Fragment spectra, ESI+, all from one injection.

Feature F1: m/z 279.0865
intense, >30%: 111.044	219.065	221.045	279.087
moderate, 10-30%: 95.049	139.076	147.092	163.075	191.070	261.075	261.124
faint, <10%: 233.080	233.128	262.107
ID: Main product ions: 221.045 C11H9O5+, 219.065 C12H11O4+, 111.044 C6H7O2+. Ion formula probably C14H15O6+. Observed at 3.0 min.

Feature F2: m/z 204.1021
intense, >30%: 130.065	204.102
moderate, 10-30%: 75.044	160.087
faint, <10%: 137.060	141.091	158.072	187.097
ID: Assigned ions: 130.065 C9H8N+, 75.044 C3H7O2+. Ion formula C12H14NO2+; adduct and structure open. Observed at 4.4 min.

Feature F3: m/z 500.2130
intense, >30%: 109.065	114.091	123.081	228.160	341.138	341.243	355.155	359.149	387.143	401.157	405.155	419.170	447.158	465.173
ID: Ion formula C23H34NO11+; adduct and structure open. Observed at 5.6 min.

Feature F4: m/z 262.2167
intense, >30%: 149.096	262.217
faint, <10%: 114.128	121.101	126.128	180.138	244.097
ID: Main product ions: 180.138 C11H18NO+, 149.096 C10H13O+, 126.128 C8H16N+, 114.128 C7H16N+. Ion formula C17H28NO+; adduct and structure open. Observed at 6.5 min.

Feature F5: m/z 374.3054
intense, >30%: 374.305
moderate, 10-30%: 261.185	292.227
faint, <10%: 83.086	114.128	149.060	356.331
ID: Ion formula C24H40NO2+; adduct and structure open. Observed at 9.5 min.

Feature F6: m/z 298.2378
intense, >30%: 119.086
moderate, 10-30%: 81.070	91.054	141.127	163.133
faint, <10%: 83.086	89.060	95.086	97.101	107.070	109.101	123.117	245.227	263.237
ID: Likely formula C17H28O3 ([M+NH4]+, ion C17H32NO3+). Observed at 10.5 min.

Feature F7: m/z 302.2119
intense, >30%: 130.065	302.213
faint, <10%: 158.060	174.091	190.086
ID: Main product ions: 190.086 C11H12NO2+, 158.060 C10H8NO+, 130.065 C9H8N+. Likely formula C19H27NO2 ([M+H]+, ion C19H28NO2+). Class: Indoles and derivatives. Observed at 10.8 min.

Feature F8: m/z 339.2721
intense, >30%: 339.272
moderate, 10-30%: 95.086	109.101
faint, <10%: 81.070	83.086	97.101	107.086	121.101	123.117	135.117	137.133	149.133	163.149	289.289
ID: Formula only (level 4): ion C21H39OS+; adduct uncertain. Observed at 11.6 min.

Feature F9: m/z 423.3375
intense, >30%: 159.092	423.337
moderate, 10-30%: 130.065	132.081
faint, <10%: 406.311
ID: Ion formula C28H43N2O+; adduct and structure open. Class: Indoles and derivatives. Observed at 11.6 min.

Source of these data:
Source given for the study: environmental samples
MS platform: Q Exactive
Study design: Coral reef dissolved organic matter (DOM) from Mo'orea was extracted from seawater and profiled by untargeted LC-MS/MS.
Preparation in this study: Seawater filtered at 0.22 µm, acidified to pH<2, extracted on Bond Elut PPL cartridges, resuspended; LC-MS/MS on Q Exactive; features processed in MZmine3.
Setting: coral reef, Mo'orea
Method: Q Exactive LC-MS/MS, PPL extract
Material: seawater DOM (PPL extract)
Title: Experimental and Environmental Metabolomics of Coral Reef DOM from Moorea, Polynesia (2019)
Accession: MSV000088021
